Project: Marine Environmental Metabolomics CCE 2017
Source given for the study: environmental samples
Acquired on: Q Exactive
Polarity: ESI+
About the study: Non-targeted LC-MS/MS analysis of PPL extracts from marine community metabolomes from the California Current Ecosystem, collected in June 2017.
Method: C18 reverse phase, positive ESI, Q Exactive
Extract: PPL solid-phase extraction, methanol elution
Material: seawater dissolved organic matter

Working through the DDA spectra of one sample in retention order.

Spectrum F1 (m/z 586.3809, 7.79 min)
(89.0598,0.12)(C4H9O2+) (133.0860,0.08)(C6H13O3+) (135.1171,0.05)(C10H15+) (153.1274,0.03) (243.1593,1.00)(C13H23O4+) (287.1853,0.11)(C15H27O5+) (331.2122,0.08) (375.2366,0.04) (419.2645,0.02) (551.3434,0.05)(C27H51O11+)
Which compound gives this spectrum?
Ion C27H56NO12+, likely [M+NH4]+ of C27H52O12; structure open. (p = 0.96).
Ranked candidates for C27H52O12 [M+NH4]+: O=C(CCCCCCCCCC(=O)OCCOCCOCCOCCO)OCCOCCOCCOCCO (in silico): 15%; something else: 85%

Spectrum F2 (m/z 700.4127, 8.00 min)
(89.0597,0.06)(C4H9O2+) (125.0965,0.08)(C8H13O+) (143.0704,0.05)(C7H11O3+) (169.0861,0.14)(C9H13O3+) (187.0967,0.67)(C9H15O4+) (215.1283,1.00)(C11H19O4+) (231.1233,0.11)(C11H19O5+) (259.1535,0.12)(C13H23O5+) (275.1499,0.07)(C13H23O6+) (303.1797,0.06)(C15H27O6+)
Annotation?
Ion C32H62NO15+, likely [M+NH4]+ of C32H58O15; structure open. (p = 0.95)

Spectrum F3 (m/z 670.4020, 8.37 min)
(83.0857,0.07)(C6H11+) (125.0962,0.06)(C8H13O+) (183.1019,0.07)(C10H15O3+) (197.1174,0.05)(C11H17O3+) (201.1123,0.91)(C10H17O4+) (215.1282,1.00)(C11H19O4+) (245.1386,0.12)(C12H21O5+) (259.1541,0.11)(C13H23O5+) (289.1642,0.06)(C14H25O6+) (303.1802,0.06)(C15H27O6+)
What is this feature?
Ion C31H60NO14+, likely [M+NH4]+ of C31H56O14; structure open. (p = 0.94).
Ranked candidates for C31H56O14 [M+NH4]+: O=C(O)CCCCCCCC(=O)OCCOCCOCCOCCOCCOCCOCCOC(=O)CCCCCCC(=O)O (in silico): 19%; something else: 81%

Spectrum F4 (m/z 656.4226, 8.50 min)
(89.0598,0.09)(C4H9O2+) (97.1013,0.09)(C7H13+) (125.0963,0.11)(C8H13O+) (133.0860,0.05)(C6H13O3+) (169.1226,0.16)(C10H17O2+) (187.1331,0.70)(C10H19O3+) (215.1282,1.00)(C11H19O4+) (259.1542,0.10)(C13H23O5+) (303.1806,0.05)(C15H27O6+) (357.2281,0.07)(C19H33O6+)
What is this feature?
Ion C31H62NO13+, likely [M+NH4]+ of C31H58O13; structure open. (p = 0.99)

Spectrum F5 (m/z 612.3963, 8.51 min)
(89.0598,0.11)(C4H9O2+) (97.1015,0.10)(C7H13+) (133.0860,0.04)(C6H13O3+) (169.1225,0.12)(C10H17O2+) (187.1329,0.66)(C10H19O3+) (215.1282,1.00)(C11H19O4+) (225.1482,0.04) (259.1534,0.05)(C13H23O5+) (357.2277,0.05) (445.2834,0.05)
Annotation?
Ion C29H58NO12+, likely [M+NH4]+ of C29H54O12; structure open. (p = 0.91)

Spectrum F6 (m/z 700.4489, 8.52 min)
(89.0598,0.11)(C4H9O2+) (97.1013,0.07)(C7H13+) (125.0961,0.10)(C8H13O+) (133.0861,0.07)(C6H13O3+) (169.1223,0.19)(C10H17O2+) (187.1330,0.74)(C10H19O3+) (215.1282,1.00)(C11H19O4+) (259.1540,0.10)(C13H23O5+) (303.1784,0.06) (357.2279,0.07)(C19H33O6+)
Best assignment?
Ion C33H66NO14+, likely [M+NH4]+ of C33H62O14; structure open. (p = 0.96)

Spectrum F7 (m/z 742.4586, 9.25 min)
(89.0598,0.06)(C4H9O2+) (97.1011,0.05)(C7H13+) (139.1119,0.05)(C9H15O+) (211.1331,0.05)(C12H19O3+) (215.1281,1.00)(C11H19O4+) (229.1436,0.99)(C12H21O4+) (259.1539,0.12)(C13H23O5+) (273.1693,0.11)(C14H25O5+) (303.1802,0.06)(C15H27O6+) (317.1959,0.06)(C16H29O6+)
Best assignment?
Ion C35H68NO15+, likely [M+NH4]+ of C35H64O15; structure open. Likely class: Carboxylic acids and derivatives. (p = 0.90).
Ranked candidates for C35H64O15 [M+NH4]+: O=C(O)CCCCCCCCC(=O)OCCOCCOCCOCCOCCOCCOCCOCCOC(=O)CCCCCCCC(=O)O (in silico): 13%; something else: 87%

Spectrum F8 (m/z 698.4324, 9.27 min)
(89.0598,0.05)(C4H9O2+) (97.1013,0.05)(C7H13+) (125.0963,0.05)(C8H13O+) (215.1281,1.00)(C11H19O4+) (229.1436,1.00)(C12H21O4+) (259.1536,0.13)(C13H23O5+) (273.1693,0.12)(C14H25O5+) (303.1805,0.06)(C15H27O6+) (317.1953,0.05)(C16H29O6+) (663.3959,0.05)(C33H59O13+)
What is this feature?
Ion C33H64NO14+, likely [M+NH4]+ of C33H60O14; structure open. (p = 0.93).
Ranked candidates for C33H60O14 [M+NH4]+: O=C(O)CCCCCCCCC(=O)OCCOCCOCCOCCOCCOCCOCCOC(=O)CCCCCCCC(=O)O (in silico): 21%; something else: 79%

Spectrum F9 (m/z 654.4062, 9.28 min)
(89.0597,0.04)(C4H9O2+) (97.1012,0.04)(C7H13+) (211.1338,0.05)(C12H19O3+) (215.1280,0.88)(C11H19O4+) (229.1436,1.00)(C12H21O4+) (259.1538,0.08)(C13H23O5+) (273.1693,0.07)(C14H25O5+) (303.1787,0.05) (317.1957,0.05)(C16H29O6+) (619.3701,0.08)(C31H55O12+)
Best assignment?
Ion C31H60NO13+, likely [M+NH4]+ of C31H56O13; structure open. (p = 0.95).
Ranked candidates for C31H56O13 [M+NH4]+: O=C(O)CCCCCCCCC(=O)OCCOCCOCCOCCOCCOCCOC(=O)CCCCCCCC(=O)O (in silico): 22%; something else: 78%

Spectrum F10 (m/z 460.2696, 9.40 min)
(107.0854,0.09)(C8H11+) (111.0441,0.02) (119.0856,1.00)(C9H11+) (129.0546,0.02) (133.0646,0.02) (135.0805,0.26)(C9H11O+) (281.1391,0.02) (415.2097,0.02)
Identity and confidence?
Level 4: C26H38NO6+.

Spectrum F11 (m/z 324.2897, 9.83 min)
(81.0701,0.23)(C6H9+) (86.0601,0.20)(C4H8NO+) (93.0698,0.16)(C7H9+) (95.0855,1.00)(C7H11+) (105.0700,0.14)(C8H9+) (107.0855,0.15)(C8H11+) (109.1012,0.33)(C8H13+) (145.1012,0.20)(C11H13+) (193.1951,0.19)(C14H25+) (306.2785,0.24)(C20H36NO+)
What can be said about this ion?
Ion formula C20H38NO2+; adduct and structure open. (p = 1.00)

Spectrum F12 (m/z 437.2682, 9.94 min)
(83.0854,0.05)(C6H11+) (97.1012,0.04)(C7H13+) (121.1012,0.04)(C9H13+) (126.0220,0.92)(C2H8NO3S+) (183.0435,1.00) (237.2215,0.26)(C16H29O+) (266.2474,0.34)(C17H32NO+) (284.2576,0.13)(C17H34NO2+) (294.2426,0.15)(C18H32NO2+) (312.2527,0.33)(C18H34NO3+)
What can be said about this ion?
Ion C20H41N2O6S+, likely [M+H]+ of C20H40N2O6S; structure open. (p = 0.97).
Ranked candidates for C20H40N2O6S [M+H]+: CCCCCCCCCCCCCC(O)CC(=O)NCC(=O)NCCS(=O)(=O)O (in silico): 22%; something else: 78%

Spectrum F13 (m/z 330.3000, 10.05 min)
(86.0600,0.06)(C4H8NO+) (130.0863,0.06)(C6H12NO2+) (171.0139,0.13) (264.2681,0.06)(C18H34N+) (270.2797,0.06)(C17H36NO+) (282.2792,0.44)(C18H36NO+) (294.2786,0.31)(C19H36NO+) (300.2893,0.13)(C18H38NO2+) (312.2896,0.28)(C19H38NO2+) (330.3005,1.00)(C19H40NO3+ (precursor))
Annotation?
Ion C19H40NO3+, likely [M+H]+ of C19H39NO3; structure open. (p = 0.85)

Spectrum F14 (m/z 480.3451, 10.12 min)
(86.0965,0.10)(C5H12N+) (104.1070,1.00)(C5H14NO+) (124.9998,0.06)(C2H6O4P+) (168.0785,0.02) (184.0733,0.14)(C5H15NO4P+) (480.3445,0.19)(C24H51NO6P+ (precursor))
Annotation?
Ion formula C24H51NO6P+; adduct and structure open. Likely class: Glycerophospholipids. (p = 1.00)

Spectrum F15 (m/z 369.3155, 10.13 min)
(81.0701,0.03) (95.0857,0.03) (97.0648,0.55)(C6H9O+) (97.1012,1.00)(C7H13+) (109.0649,0.38)(C7H9O+) (121.1013,0.03) (123.1169,0.03) (135.1168,0.03) (324.3256,0.10) (369.3151,0.50)(C26H41O+ (precursor))
What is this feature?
Ion C26H41O+, likely [M+H]+ of C26H40O; structure open. (p = 0.97).
Ranked candidates for C26H40O [M+H]+: 26,27-Dinorergosta-4,22-dien-3-one, CC(C)C=CC(C)C1CCC2C3CCC4=CC(=O)CCC4(C)C3CCC12C: 32%; C=CCCCC(C)C1CCC2C3CCC4=CC(=O)CCC4(C)C3CCC12C: 6%; something else: 62%

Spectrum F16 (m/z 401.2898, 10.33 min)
(81.0700,0.11)(C6H9+) (93.0699,0.11)(C7H9+) (95.0855,0.10)(C7H11+) (97.0648,0.12)(C6H9O+) (107.0856,0.12)(C8H11+) (135.1169,0.49)(C10H15+) (149.1322,0.09)(C11H17+) (153.1275,0.36)(C10H17O+) (217.1438,1.00)(C11H21O4+) (401.2883,0.76)(C22H41O6+ (precursor))
What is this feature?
Ion C22H41O6+, likely [M+H]+ of C22H40O6; structure open. Likely class: Fatty Acyls. (p = 1.00)

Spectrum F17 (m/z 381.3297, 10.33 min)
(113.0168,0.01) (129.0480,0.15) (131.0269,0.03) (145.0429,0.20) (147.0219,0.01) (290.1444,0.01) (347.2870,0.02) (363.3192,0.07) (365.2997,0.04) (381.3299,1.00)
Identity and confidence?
No annotation.

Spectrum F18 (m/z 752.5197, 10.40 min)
(81.0700,0.04) (86.0965,0.13)(C5H12N+) (89.0596,0.04) (95.0854,0.05)(C7H11+) (99.0439,0.03) (111.0439,0.02) (124.9998,0.06)(C2H6O4P+) (184.0734,1.00)(C5H15NO4P+) (307.2623,0.25)(C20H35O2+) (611.5024,0.02)
Best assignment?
[M+H]+ of PC 34:5, C42H74NO8P (rule-based lipid annotation).

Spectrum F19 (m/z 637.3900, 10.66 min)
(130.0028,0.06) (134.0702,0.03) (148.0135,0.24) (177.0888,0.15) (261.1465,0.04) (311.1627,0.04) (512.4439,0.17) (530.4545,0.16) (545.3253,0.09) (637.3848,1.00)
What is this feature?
Unknown.

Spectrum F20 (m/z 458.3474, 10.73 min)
(85.1012,0.28)(C6H13+) (89.0598,0.98) (121.0647,0.72)(C8H9O+) (133.0860,0.69) (165.0912,0.64)(C10H13O2+) (209.1171,0.25)(C12H17O3+) (236.1494,0.17)(C10H22NO5+) (291.2299,0.26) (315.1799,1.00)(C16H27O6+) (441.3224,0.25)(C25H45O6+)
Best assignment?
[M+H]+ of LDGTS 15:1, C25H47NO6 (rule-based lipid annotation).

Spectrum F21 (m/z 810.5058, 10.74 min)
(79.0545,0.38)(C6H7+) (91.0542,0.55)(C7H7+) (93.0699,0.36)(C7H9+) (105.0698,0.33)(C8H9+) (117.0700,0.29)(C9H9+) (119.0855,0.27)(C9H11+) (131.0856,0.31)(C10H11+) (184.0734,1.00)(C5H15NO4P+) (385.2741,0.31)(C25H37O3+) (669.4869,0.67)
What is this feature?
Ion formula C47H73NO8P+; adduct and structure open. (p = 0.97)

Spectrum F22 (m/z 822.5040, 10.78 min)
(86.0965,0.56)(C5H12N+) (91.0543,0.09)(C7H7+) (93.0698,0.07)(C7H9+) (105.0700,0.06)(C8H9+) (124.9998,0.07) (146.9818,0.61)(C2H5NaO4P+) (184.0735,1.00) (639.4389,0.75) (763.4305,0.20)(C43H65NaO8P+) (822.5000,0.14)(C46H74NNaO8P+ (precursor))
Identity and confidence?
Ion formula C46H74NNaO8P+; adduct and structure open. (p = 0.98)

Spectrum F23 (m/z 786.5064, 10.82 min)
(79.0544,0.16)(C6H7+) (81.0701,0.16)(C6H9+) (91.0542,0.26)(C7H7+) (93.0699,0.27)(C7H9+) (95.0855,0.16)(C7H11+) (105.0700,0.17)(C8H9+) (107.0854,0.13)(C8H11+) (131.0856,0.14)(C10H11+) (184.0735,0.55)(C5H15NO4P+) (645.4879,1.00)(C43H65O4+)
Which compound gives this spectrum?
Ion formula C45H73NO8P+; adduct and structure open. Likely class: Glycerophospholipids. (p = 1.00)

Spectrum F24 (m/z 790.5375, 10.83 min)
(79.0544,0.12)(C6H7+) (81.0700,0.17)(C6H9+) (86.0965,0.15)(C5H12N+) (91.0545,0.15)(C7H7+) (93.0701,0.14)(C7H9+) (95.0854,0.20)(C7H11+) (121.1012,0.09)(C9H13+) (131.0858,0.08)(C10H11+) (184.0735,1.00)(C5H15NO4P+) (649.5203,0.62)(C43H69O4+)
What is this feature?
Ion formula C45H77NO8P+; adduct and structure open. Likely class: Glycerophospholipids. (p = 1.00)

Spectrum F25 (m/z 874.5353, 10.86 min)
(79.0544,0.08)(C6H7+) (86.0965,0.62)(C5H12N+) (91.0543,0.15)(C7H7+) (93.0700,0.10)(C7H9+) (105.0698,0.08)(C8H9+) (131.0856,0.08)(C10H11+) (146.9818,0.84)(C2H5NaO4P+) (691.4702,1.00) (815.4618,0.25)(C47H69NaO8P+) (874.5341,0.11)(C50H78NNaO8P+ (precursor))
Annotation?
[M+Na]+ of PC 42:11, C50H78NO8P. (p = 0.92)

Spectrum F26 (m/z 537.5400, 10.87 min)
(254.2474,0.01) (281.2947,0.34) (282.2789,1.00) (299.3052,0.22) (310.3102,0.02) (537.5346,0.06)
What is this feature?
Not annotated.

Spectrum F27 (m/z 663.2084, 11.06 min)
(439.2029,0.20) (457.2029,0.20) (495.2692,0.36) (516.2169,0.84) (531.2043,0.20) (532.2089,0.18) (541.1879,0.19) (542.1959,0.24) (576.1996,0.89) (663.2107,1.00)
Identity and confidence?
Unknown.

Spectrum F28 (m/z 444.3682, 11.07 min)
(81.0700,0.35)(C6H9+) (83.0856,0.27)(C6H11+) (95.0855,0.40)(C7H11+) (97.1012,0.77)(C7H13+) (109.1012,0.44)(C8H13+) (125.0961,0.84)(C8H13O+) (189.1122,1.00)(C9H17O4+) (373.3105,0.29)(C25H41O2+) (391.3208,0.73)(C25H43O3+) (409.3316,0.73)(C25H45O4+)
Best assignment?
Ion formula C25H50NO5+; adduct and structure open. (p = 0.97)

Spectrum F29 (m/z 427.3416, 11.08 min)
(81.0700,0.55)(C6H9+) (83.0857,0.42)(C6H11+) (95.0856,0.48)(C7H11+) (97.1012,0.96)(C7H13+) (107.0856,0.28)(C8H11+) (109.1012,0.49)(C8H13+) (125.0962,1.00)(C8H13O+) (189.1122,0.83)(C9H17O4+) (239.2368,0.30)(C16H31O+) (391.3202,0.49)(C25H43O3+)
Which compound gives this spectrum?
Ion C25H47O5+, likely [M+H]+ of C25H46O5; structure open. (p = 0.78)

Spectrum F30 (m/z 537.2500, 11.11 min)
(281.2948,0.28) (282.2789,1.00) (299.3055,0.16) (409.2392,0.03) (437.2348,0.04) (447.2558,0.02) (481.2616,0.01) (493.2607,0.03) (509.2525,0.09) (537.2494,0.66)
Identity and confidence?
No annotation.
